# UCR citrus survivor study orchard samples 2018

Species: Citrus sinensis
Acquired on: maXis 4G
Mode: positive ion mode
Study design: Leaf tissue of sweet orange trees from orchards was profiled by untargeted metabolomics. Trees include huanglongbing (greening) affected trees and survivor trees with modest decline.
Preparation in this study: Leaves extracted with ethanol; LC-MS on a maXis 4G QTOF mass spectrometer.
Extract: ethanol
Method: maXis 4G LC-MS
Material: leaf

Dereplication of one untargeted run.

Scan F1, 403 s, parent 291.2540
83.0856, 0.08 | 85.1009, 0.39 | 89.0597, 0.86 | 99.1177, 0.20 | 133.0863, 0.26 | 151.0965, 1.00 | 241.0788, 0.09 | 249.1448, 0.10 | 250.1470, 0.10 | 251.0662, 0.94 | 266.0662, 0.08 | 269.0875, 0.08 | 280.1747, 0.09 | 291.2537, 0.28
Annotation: C16H35O4+; most likely C16H34O4 as [M+H]+. No structure assigned. (p = 0.93).
Annotated peaks: 83.0856: C6H11+; 85.1009: C6H13+; 99.1177: C7H15+ (C9H20O4 lost); 151.0965: C6H15O4+ (C10H20 lost); 291.2537: precursor
Ranked candidates for C16H34O4 [M+H]+: 2-[2-(2-decoxyethoxy)ethoxy]ethanol, CCCCCCCCCCOCCOCCOCCO (0.15); not listed (0.85)

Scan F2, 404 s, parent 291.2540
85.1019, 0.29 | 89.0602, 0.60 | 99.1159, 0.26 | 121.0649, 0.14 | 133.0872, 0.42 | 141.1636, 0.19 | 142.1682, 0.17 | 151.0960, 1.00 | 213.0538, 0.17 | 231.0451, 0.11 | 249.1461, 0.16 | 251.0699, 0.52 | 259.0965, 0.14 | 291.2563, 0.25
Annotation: C16H35O4+; most likely C16H34O4 as [M+H]+. No structure assigned. (p = 0.91).
Annotated peaks: 85.1019: C6H13+; 141.1636: C10H21+ (C6H14O4 lost); 151.0960: C6H15O4+ (C10H20 lost); 291.2563: precursor
Ranked candidates for C16H34O4 [M+H]+: 2-[2-(2-decoxyethoxy)ethoxy]ethanol, CCCCCCCCCCOCCOCCOCCO (0.15); not listed (0.85)

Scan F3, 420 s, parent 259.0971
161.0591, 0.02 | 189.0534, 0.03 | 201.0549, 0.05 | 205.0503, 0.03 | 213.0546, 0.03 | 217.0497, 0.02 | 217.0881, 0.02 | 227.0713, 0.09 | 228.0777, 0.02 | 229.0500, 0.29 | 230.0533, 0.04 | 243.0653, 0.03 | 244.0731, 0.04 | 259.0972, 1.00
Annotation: C15H15O4+; most likely C15H14O4 as [M+H]+. No structure assigned. (p = 0.91).
Annotated peaks: 161.0591: C10H9O2+ (C5H6O2 lost); 201.0549: C12H9O3+ (C3H6O lost); 205.0503: C11H9O4+ (C4H6 lost); 213.0546: C13H9O3+ (C2H6O lost); 217.0497: C12H9O4+ (C3H6 lost); 227.0713: C14H11O3+ (CH4O lost); 229.0500: C13H9O4+ (C2H6 lost); 243.0653: C14H11O4+ (CH4 lost); 244.0731: C14H12O4+•; 259.0972: precursor
Ranked candidates for C15H14O4 [M+H]+: Xanthoxyletin, COc1c2c(cc3oc(=O)ccc13)OC(C)(C)C=C2 (0.24); 5-Methoxyseselin, COc1cc2c(c3oc(=O)ccc13)C=CC(C)(C)O2 (0.07); not listed (0.69)

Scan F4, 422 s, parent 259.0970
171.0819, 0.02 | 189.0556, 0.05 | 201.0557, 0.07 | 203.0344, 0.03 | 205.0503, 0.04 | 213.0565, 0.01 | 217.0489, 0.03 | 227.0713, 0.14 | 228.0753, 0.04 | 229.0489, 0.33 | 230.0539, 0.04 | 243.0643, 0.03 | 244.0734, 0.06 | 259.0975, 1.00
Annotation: C15H15O4+; most likely C15H14O4 as [M+H]+. No structure assigned. (p = 0.91).
Annotated peaks: 189.0556: C11H9O3+ (C4H6O lost); 201.0557: C12H9O3+ (C3H6O lost); 203.0344: C11H7O4+ (C4H8 lost); 205.0503: C11H9O4+ (C4H6 lost); 217.0489: C12H9O4+ (C3H6 lost); 227.0713: C14H11O3+ (CH4O lost); 229.0489: C13H9O4+ (C2H6 lost); 244.0734: C14H12O4+•; 259.0975: precursor
Ranked candidates for C15H14O4 [M+H]+: Xanthoxyletin, COc1c2c(cc3oc(=O)ccc13)OC(C)(C)C=C2 (0.24); 5-Methoxyseselin, COc1cc2c(c3oc(=O)ccc13)C=CC(C)(C)O2 (0.07); not listed (0.69)

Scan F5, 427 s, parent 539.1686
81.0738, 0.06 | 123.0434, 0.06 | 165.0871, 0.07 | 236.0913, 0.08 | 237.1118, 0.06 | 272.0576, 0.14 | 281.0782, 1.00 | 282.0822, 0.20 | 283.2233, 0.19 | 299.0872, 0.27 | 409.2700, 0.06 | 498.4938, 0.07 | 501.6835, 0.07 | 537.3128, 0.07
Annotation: The ion is C30H28NaO8+. (p = 0.99).
Annotated peaks: 123.0434: C7H7O2+; 237.1118: C13H17O4+; 281.0782: C15H14NaO4+

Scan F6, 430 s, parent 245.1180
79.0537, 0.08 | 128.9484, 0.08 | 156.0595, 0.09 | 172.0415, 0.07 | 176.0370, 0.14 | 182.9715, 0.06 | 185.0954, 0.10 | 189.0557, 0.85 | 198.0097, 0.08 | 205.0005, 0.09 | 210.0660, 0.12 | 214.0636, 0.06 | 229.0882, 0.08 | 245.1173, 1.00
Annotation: The ion is C15H17O3+. (p = 0.93).
Annotated peaks: 79.0537: C6H7+ (C9H10O3 lost); 185.0954: C13H13O+ (C2H4O2 lost); 189.0557: C11H9O3+ (C4H8 lost); 245.1173: precursor

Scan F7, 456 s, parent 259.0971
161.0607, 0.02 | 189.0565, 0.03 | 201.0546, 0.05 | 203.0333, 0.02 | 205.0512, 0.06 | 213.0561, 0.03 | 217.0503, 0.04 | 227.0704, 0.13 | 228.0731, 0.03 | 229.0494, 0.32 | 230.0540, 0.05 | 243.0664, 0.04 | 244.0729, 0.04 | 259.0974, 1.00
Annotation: C15H15O4+; most likely C15H14O4 as [M+H]+. No structure assigned. (p = 0.90).
Annotated peaks: 161.0607: C10H9O2+ (C5H6O2 lost); 201.0546: C12H9O3+ (C3H6O lost); 203.0333: C11H7O4+ (C4H8 lost); 217.0503: C12H9O4+ (C3H6 lost); 227.0704: C14H11O3+ (CH4O lost); 229.0494: C13H9O4+ (C2H6 lost); 243.0664: C14H11O4+ (CH4 lost); 244.0729: C14H12O4+•; 259.0974: precursor
Ranked candidates for C15H14O4 [M+H]+: Xanthoxyletin, COc1c2c(cc3oc(=O)ccc13)OC(C)(C)C=C2 (0.24); 5-Methoxyseselin, COc1cc2c(c3oc(=O)ccc13)C=CC(C)(C)O2 (0.07); not listed (0.69)

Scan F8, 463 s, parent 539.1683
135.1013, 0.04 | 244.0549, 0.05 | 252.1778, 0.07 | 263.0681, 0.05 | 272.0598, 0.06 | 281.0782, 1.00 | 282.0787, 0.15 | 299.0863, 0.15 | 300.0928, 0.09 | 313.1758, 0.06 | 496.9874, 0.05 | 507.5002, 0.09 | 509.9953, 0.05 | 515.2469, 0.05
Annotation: The ion is C30H28NaO8+. (p = 0.95).
Annotated peaks: 135.1013: C6H15O3+; 263.0681: C15H12NaO3+; 281.0782: C15H14NaO4+

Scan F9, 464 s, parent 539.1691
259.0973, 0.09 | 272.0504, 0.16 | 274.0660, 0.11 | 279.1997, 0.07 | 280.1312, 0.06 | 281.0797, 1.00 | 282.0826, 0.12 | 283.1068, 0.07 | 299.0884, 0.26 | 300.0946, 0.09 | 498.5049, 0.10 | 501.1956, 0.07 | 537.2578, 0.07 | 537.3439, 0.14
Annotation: The ion is C30H28NaO8+. (p = 0.97).
Annotated peaks: 259.0973: C15H15O4+; 281.0797: C15H14NaO4+; 299.0884: C15H16NaO5+

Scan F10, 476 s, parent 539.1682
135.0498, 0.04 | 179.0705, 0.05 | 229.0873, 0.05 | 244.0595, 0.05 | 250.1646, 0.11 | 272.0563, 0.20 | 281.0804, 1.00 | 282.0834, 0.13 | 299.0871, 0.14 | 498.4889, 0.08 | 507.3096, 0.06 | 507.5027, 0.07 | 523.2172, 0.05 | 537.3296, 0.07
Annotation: The ion is C30H28NaO8+. (p = 0.96).
Annotated peaks: 179.0705: C10H11O3+; 281.0804: C17H13O4+

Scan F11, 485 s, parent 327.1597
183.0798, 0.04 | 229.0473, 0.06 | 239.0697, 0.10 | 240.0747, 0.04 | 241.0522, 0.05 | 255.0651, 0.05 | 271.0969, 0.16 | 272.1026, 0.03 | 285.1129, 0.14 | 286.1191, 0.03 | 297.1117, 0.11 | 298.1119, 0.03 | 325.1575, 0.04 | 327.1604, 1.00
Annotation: C20H23O4+; most likely C20H22O4 as [M+H]+. No structure assigned. (p = 0.96).
Annotated peaks: 183.0798: C13H11O+ (C7H12O3 lost); 239.0697: C15H11O3+ (C5H12O lost); 255.0651: C15H11O4+ (C5H12 lost); 271.0969: C16H15O4+ (C4H8 lost); 285.1129: C17H17O4+ (C3H6 lost); 297.1117: C18H17O4+ (C2H6 lost)
Ranked candidates for C20H22O4 [M+H]+: Dentatin, C=CC(C)(C)c1c2c(c(OC)c3ccc(=O)oc13)C=CC(C)(C)O2 (0.29); C=CC(C)(C)c1c(OC)c2c(c3ccc(=O)oc13)OC(C)(C)C=C2 (0.17); not listed (0.54)

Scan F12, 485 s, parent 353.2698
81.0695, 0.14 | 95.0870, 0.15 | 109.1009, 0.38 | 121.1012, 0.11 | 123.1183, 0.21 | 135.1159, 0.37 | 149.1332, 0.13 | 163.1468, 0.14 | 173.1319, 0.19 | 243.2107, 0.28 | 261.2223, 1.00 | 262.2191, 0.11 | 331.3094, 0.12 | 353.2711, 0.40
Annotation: The ion is C21H37O4+. (p = 0.98).
Annotated peaks: 81.0695: C6H9+; 109.1009: C8H13+; 121.1012: C9H13+; 149.1332: C11H17+; 173.1319: C13H17+ (C8H20O4 lost); 243.2107: C18H27+ (C3H10O4 lost); 261.2223: C18H29O+ (C3H8O3 lost); 353.2711: precursor

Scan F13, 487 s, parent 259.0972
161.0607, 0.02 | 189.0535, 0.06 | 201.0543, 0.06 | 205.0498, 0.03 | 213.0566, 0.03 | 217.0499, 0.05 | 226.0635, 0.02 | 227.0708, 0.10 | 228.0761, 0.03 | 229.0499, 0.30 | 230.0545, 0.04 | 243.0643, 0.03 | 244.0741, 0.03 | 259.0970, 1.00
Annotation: C15H15O4+; most likely C15H14O4 as [M+H]+. No structure assigned. (p = 0.91).
Annotated peaks: 161.0607: C10H9O2+ (C5H6O2 lost); 201.0543: C12H9O3+ (C3H6O lost); 205.0498: C11H9O4+ (C4H6 lost); 217.0499: C12H9O4+ (C3H6 lost); 227.0708: C14H11O3+ (CH4O lost); 229.0499: C13H9O4+ (C2H6 lost); 259.0970: precursor
Ranked candidates for C15H14O4 [M+H]+: Xanthoxyletin, COc1c2c(cc3oc(=O)ccc13)OC(C)(C)C=C2 (0.24); 5-Methoxyseselin, COc1cc2c(c3oc(=O)ccc13)C=CC(C)(C)O2 (0.07); not listed (0.69)

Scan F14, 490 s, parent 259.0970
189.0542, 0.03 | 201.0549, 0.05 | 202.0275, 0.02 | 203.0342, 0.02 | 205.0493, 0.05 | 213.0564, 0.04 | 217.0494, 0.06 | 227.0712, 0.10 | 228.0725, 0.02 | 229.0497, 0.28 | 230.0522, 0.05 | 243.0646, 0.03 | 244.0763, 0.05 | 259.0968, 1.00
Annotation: C15H15O4+; most likely C15H14O4 as [M+H]+. No structure assigned. (p = 0.91).
Annotated peaks: 189.0542: C11H9O3+ (C4H6O lost); 201.0549: C12H9O3+ (C3H6O lost); 203.0342: C11H7O4+ (C4H8 lost); 205.0493: C11H9O4+ (C4H6 lost); 217.0494: C12H9O4+ (C3H6 lost); 227.0712: C14H11O3+ (CH4O lost); 229.0497: C13H9O4+ (C2H6 lost); 243.0646: C14H11O4+ (CH4 lost); 259.0968: precursor
Ranked candidates for C15H14O4 [M+H]+: Xanthoxyletin, COc1c2c(cc3oc(=O)ccc13)OC(C)(C)C=C2 (0.24); 5-Methoxyseselin, COc1cc2c(c3oc(=O)ccc13)C=CC(C)(C)O2 (0.07); not listed (0.69)

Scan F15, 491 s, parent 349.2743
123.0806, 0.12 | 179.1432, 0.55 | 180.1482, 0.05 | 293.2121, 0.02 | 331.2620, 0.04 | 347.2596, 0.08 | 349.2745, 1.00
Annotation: C22H37O3+; most likely C22H36O3 as [M+H]+. No structure assigned. (p = 0.94).
Annotated peaks: 123.0806: C8H11O+; 179.1432: C12H19O+ (C10H18O2 lost); 293.2121: C18H29O3+ (C4H8 lost); 349.2745: precursor
Ranked candidates for C22H36O3 [M+H]+: 12,15-Epoxy-13,14-dimethyleicosa-10,12,14-trienoic acid, CCCCCc1oc(C=CCCCCCCCCC(=O)O)c(C)c1C (0.50); 10-(4-octylfuran-3-yl)dec-8-enoic acid, CCCCCCCCc1cocc1CC=CCCCCCCC(=O)O (0.04); not listed (0.46)

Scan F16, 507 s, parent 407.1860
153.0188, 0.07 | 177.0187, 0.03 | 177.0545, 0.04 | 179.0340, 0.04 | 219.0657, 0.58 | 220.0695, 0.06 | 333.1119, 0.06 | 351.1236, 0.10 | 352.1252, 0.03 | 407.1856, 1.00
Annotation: C25H27O5+; most likely C25H26O5 as [M+H]+. No structure assigned. (p = 0.96).
Annotated peaks: 153.0188: C7H5O4+; 177.0187: C9H5O4+; 177.0545: C10H9O3+; 179.0340: C9H7O4+; 219.0657: C12H11O4+ (C13H16O lost); 333.1119: C21H17O4+ (C4H10O lost); 351.1236: C21H19O5+ (C4H8 lost); 407.1856: precursor
Ranked candidates for C25H26O5 [M+H]+: CC(C)=CCc1cccc(C2CC(=O)c3c(O)cc4c(c3O2)C=CC(C)(C)O4)c1O (0.08); CC(C)=CCc1cc(C2CC(=O)c3c(O)cc4c(c3O2)C=CC(C)(C)O4)ccc1O (0.05); not listed (0.87)

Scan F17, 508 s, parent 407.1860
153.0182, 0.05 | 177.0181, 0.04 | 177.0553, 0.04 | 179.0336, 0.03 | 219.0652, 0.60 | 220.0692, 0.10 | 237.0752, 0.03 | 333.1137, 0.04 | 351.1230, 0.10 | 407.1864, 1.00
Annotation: C25H27O5+; most likely C25H26O5 as [M+H]+. No structure assigned. (p = 0.95).
Annotated peaks: 153.0182: C7H5O4+; 177.0181: C9H5O4+; 177.0553: C10H9O3+; 179.0336: C9H7O4+; 219.0652: C12H11O4+ (C13H16O lost); 237.0752: C12H13O5+ (C13H14 lost); 351.1230: C21H19O5+ (C4H8 lost); 407.1864: precursor
Ranked candidates for C25H26O5 [M+H]+: CC(C)=CCc1cccc(C2CC(=O)c3c(O)cc4c(c3O2)C=CC(C)(C)O4)c1O (0.08); CC(C)=CCc1cc(C2CC(=O)c3c(O)cc4c(c3O2)C=CC(C)(C)O4)ccc1O (0.05); not listed (0.87)

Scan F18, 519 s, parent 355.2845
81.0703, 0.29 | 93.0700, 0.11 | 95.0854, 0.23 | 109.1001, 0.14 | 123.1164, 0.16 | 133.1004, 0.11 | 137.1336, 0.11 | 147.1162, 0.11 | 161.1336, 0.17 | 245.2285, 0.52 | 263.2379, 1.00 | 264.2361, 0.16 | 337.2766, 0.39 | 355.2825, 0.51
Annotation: C21H38O4, seen as [M+H]+: MG 18:2.
Annotated peaks: 81.0703: C6H9+; 93.0700: C7H9+; 95.0854: C7H11+; 123.1164: C9H15+; 133.1004: C10H13+; 137.1336: C10H17+; 147.1162: C11H15+; 161.1336: C12H17+ (C9H22O4 lost); 263.2379: C18H31O+ (C3H8O3 lost); 355.2825: precursor

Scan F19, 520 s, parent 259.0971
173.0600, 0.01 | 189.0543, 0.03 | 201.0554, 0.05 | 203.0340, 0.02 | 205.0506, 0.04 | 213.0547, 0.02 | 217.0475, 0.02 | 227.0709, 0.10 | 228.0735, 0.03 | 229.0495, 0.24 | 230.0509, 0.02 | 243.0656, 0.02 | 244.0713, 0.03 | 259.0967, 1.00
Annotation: The ion is C15H15O4+. (p = 1.00).
Annotated peaks: 173.0600: C11H9O2+ (C4H6O2 lost); 189.0543: C11H9O3+ (C4H6O lost); 201.0554: C12H9O3+ (C3H6O lost); 203.0340: C11H7O4+ (C4H8 lost); 205.0506: C11H9O4+ (C4H6 lost); 213.0547: C13H9O3+ (C2H6O lost); 227.0709: C14H11O3+ (CH4O lost); 229.0495: C13H9O4+ (C2H6 lost); 243.0656: C14H11O4+ (CH4 lost); 259.0967: precursor

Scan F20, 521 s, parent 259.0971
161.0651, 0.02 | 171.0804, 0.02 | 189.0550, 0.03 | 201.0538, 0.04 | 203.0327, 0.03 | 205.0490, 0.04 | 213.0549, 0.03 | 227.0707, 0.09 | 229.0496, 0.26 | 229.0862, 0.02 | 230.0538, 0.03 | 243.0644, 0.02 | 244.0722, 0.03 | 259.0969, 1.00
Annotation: C15H15O4+; most likely C15H14O4 as [M+H]+. No structure assigned. (p = 0.91).
Annotated peaks: 171.0804: C12H11O+ (C3H4O3 lost); 189.0550: C11H9O3+ (C4H6O lost); 205.0490: C11H9O4+ (C4H6 lost); 213.0549: C13H9O3+ (C2H6O lost); 227.0707: C14H11O3+ (CH4O lost); 229.0496: C13H9O4+ (C2H6 lost); 229.0862: C14H13O3+ (CH2O lost); 259.0969: precursor
Ranked candidates for C15H14O4 [M+H]+: Xanthoxyletin, COc1c2c(cc3oc(=O)ccc13)OC(C)(C)C=C2 (0.24); 5-Methoxyseselin, COc1cc2c(c3oc(=O)ccc13)C=CC(C)(C)O2 (0.07); not listed (0.69)

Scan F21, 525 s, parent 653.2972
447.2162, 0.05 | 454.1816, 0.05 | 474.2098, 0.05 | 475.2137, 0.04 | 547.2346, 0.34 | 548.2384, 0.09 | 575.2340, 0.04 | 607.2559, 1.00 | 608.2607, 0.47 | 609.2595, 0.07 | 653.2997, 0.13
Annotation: C37H41N4O7+; most likely C37H40N4O7 as [M+H]+. No structure assigned. Likely class: Tetrapyrroles and derivatives. (p = 0.95).
Annotated peaks: 447.2162: C28H31O5+; 475.2137: C30H27N4O2+ (C7H14O5 lost); 547.2346: C33H31N4O4+ (C4H10O3 lost); 607.2559: C35H35N4O6+ (C2H6O lost); 653.2997: precursor

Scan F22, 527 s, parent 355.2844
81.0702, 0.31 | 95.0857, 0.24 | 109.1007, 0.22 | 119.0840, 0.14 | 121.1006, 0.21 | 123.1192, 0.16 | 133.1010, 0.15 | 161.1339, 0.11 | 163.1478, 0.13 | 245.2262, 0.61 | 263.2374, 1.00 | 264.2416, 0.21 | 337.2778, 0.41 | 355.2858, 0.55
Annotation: C21H39O4+; most likely C21H38O4 as [M+H]+. No structure assigned. Likely class: Fatty Acyls. (p = 0.96).
Annotated peaks: 81.0702: C6H9+; 95.0857: C7H11+; 109.1007: C8H13+; 121.1006: C9H13+; 133.1010: C10H13+; 163.1478: C12H19+ (C9H20O4 lost); 245.2262: C18H29+ (C3H10O4 lost); 263.2374: C18H31O+ (C3H8O3 lost); 355.2858: precursor

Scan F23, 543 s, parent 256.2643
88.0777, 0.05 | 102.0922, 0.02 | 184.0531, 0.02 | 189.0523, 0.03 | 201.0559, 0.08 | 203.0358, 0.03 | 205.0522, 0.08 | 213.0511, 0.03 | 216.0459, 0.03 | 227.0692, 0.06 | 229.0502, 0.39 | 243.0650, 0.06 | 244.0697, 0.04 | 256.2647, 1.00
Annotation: No confident match or formula.

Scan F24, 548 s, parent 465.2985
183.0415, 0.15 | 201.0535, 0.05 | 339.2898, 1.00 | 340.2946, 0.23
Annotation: C23H46O7P+; most likely C23H45O7P as [M+H]+. No structure assigned. (p = 0.98).
Annotated peaks: 183.0415: C5H12O5P+; 339.2898: C21H39O3+ (C2H7O4P lost)
Ranked candidates for C23H45O7P [M+H]+: CCCCCCCCC=CCCCCCCCC(=O)OCC(O)COP(=O)(O)OCC (0.48); CCCCCCCCC=CCCCCCCCC(=O)OCC(O)COP(=O)(OC)OC (0.19); not listed (0.33)

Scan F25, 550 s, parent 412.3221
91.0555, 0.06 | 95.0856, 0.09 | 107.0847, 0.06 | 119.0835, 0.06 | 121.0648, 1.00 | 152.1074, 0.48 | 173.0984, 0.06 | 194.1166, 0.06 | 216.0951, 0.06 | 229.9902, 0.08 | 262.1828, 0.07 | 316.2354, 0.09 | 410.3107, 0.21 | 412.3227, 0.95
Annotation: The ion is C27H42NO2+. (p = 0.94).
Annotated peaks: 95.0856: C7H11+; 107.0847: C8H11+; 121.0648: C8H9O+; 152.1074: C9H14NO+; 412.3227: precursor

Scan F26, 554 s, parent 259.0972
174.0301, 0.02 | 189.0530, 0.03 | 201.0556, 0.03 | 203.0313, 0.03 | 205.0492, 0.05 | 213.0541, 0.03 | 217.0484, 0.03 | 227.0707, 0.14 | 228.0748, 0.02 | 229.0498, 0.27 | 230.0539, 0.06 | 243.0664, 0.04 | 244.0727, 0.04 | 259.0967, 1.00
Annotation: C15H15O4+; most likely C15H14O4 as [M+H]+. No structure assigned. Likely class: Coumarins and derivatives. (p = 0.90).
Annotated peaks: 201.0556: C12H9O3+ (C3H6O lost); 205.0492: C11H9O4+ (C4H6 lost); 213.0541: C13H9O3+ (C2H6O lost); 227.0707: C14H11O3+ (CH4O lost); 229.0498: C13H9O4+ (C2H6 lost); 243.0664: C14H11O4+ (CH4 lost); 244.0727: C14H12O4+•; 259.0967: precursor
Ranked candidates for C15H14O4 [M+H]+: Xanthoxyletin, COc1c2c(cc3oc(=O)ccc13)OC(C)(C)C=C2 (0.24); 5-Methoxyseselin, COc1cc2c(c3oc(=O)ccc13)C=CC(C)(C)O2 (0.07); not listed (0.69)

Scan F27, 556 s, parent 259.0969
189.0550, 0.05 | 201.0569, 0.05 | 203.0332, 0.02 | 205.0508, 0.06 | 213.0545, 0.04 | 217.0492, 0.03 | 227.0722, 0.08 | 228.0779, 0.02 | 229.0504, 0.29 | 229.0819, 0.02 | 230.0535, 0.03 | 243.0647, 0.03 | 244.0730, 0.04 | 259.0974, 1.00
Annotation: C15H15O4+; most likely C15H14O4 as [M+H]+. No structure assigned. (p = 0.91).
Annotated peaks: 189.0550: C11H9O3+ (C4H6O lost); 203.0332: C11H7O4+ (C4H8 lost); 213.0545: C13H9O3+ (C2H6O lost); 217.0492: C12H9O4+ (C3H6 lost); 229.0504: C13H9O4+ (C2H6 lost); 243.0647: C14H11O4+ (CH4 lost); 244.0730: C14H12O4+•; 259.0974: precursor
Ranked candidates for C15H14O4 [M+H]+: Xanthoxyletin, COc1c2c(cc3oc(=O)ccc13)OC(C)(C)C=C2 (0.24); 5-Methoxyseselin, COc1cc2c(c3oc(=O)ccc13)C=CC(C)(C)O2 (0.07); not listed (0.69)

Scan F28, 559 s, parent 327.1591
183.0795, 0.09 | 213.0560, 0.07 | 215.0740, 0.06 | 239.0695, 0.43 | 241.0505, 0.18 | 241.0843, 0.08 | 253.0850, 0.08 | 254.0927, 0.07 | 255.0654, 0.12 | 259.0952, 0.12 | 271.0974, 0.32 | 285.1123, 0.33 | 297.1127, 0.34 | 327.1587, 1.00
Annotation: C20H23O4+; most likely C20H22O4 as [M+H]+. No structure assigned. (p = 0.96).
Annotated peaks: 239.0695: C15H11O3+ (C5H12O lost); 241.0505: C14H9O4+ (C6H14 lost); 255.0654: C15H11O4+ (C5H12 lost); 271.0974: C16H15O4+ (C4H8 lost); 285.1123: C17H17O4+ (C3H6 lost); 297.1127: C18H17O4+ (C2H6 lost); 327.1587: precursor
Ranked candidates for C20H22O4 [M+H]+: Dentatin, C=CC(C)(C)c1c2c(c(OC)c3ccc(=O)oc13)C=CC(C)(C)O2 (0.29); C=CC(C)(C)c1c(OC)c2c(c3ccc(=O)oc13)OC(C)(C)C=C2 (0.17); not listed (0.54)

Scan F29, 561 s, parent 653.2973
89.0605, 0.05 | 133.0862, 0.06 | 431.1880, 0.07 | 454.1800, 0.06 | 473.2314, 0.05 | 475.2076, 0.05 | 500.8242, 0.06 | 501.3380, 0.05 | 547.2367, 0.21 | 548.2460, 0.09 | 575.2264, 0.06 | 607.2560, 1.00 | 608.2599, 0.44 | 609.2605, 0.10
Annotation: C37H41N4O7+; most likely C37H40N4O7 as [M+H]+. No structure assigned. (p = 0.95).
Annotated peaks: 431.1880: C28H23N4O+; 547.2367: C35H33NO5+•; 607.2560: C35H35N4O6+ (C2H6O lost)

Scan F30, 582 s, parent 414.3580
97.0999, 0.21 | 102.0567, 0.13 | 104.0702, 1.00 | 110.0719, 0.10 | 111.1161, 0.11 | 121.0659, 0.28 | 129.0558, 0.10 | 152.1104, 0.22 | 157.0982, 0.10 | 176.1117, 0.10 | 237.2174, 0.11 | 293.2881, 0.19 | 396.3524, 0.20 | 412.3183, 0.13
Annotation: The ion is C24H48NO4+. (p = 0.94).
Annotated peaks: 104.0702: C4H10NO2+; 111.1161: C8H15+; 121.0659: C8H9O+

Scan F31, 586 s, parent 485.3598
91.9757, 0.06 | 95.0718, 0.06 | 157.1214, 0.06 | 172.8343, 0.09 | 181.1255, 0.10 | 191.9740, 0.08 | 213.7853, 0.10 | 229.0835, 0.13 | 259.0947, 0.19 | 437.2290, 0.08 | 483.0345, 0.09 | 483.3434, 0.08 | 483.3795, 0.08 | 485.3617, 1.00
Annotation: Not annotated.

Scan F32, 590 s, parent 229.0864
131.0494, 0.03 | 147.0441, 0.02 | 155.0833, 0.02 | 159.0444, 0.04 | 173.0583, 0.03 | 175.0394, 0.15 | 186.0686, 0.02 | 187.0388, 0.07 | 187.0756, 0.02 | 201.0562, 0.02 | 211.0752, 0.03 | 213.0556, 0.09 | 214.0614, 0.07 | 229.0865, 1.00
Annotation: C14H13O3+; most likely C14H12O3 as [M+H]+. No structure assigned. (p = 0.96).
Annotated peaks: 131.0494: C9H7O+ (C5H6O2 lost); 147.0441: C9H7O2+ (C5H6O lost); 159.0444: C10H7O2+ (C4H6O lost); 175.0394: C10H7O3+ (C4H6 lost); 186.0686: C12H10O2+•; 187.0388: C11H7O3+ (C3H6 lost); 187.0756: C12H11O2+ (C2H2O lost); 211.0752: C14H11O2+ (H2O lost); 213.0556: C13H9O3+ (CH4 lost); 229.0865: precursor
Ranked candidates for C14H12O3 [M+H]+: Seselin, CC1(C)C=Cc2c(ccc3ccc(=O)oc23)O1 (0.19); Xanthyletin, CC1(C)C=Cc2cc3ccc(=O)oc3cc2O1 (0.11); not listed (0.70)

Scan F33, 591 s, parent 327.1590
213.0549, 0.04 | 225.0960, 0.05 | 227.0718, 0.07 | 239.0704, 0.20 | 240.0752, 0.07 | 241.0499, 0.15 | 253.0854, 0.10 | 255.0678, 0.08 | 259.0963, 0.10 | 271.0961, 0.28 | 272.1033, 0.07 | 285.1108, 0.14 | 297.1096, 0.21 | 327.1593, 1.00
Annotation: C20H23O4+; most likely C20H22O4 as [M+H]+. No structure assigned. (p = 0.95).
Annotated peaks: 213.0549: C13H9O3+ (C7H14O lost); 239.0704: C15H11O3+ (C5H12O lost); 241.0499: C14H9O4+ (C6H14 lost); 253.0854: C16H13O3+ (C4H10O lost); 259.0963: C15H15O4+ (C5H8 lost); 271.0961: C16H15O4+ (C4H8 lost); 327.1593: precursor
Ranked candidates for C20H22O4 [M+H]+: Dentatin, C=CC(C)(C)c1c2c(c(OC)c3ccc(=O)oc13)C=CC(C)(C)O2 (0.29); C=CC(C)(C)c1c(OC)c2c(c3ccc(=O)oc13)OC(C)(C)C=C2 (0.17); not listed (0.54)
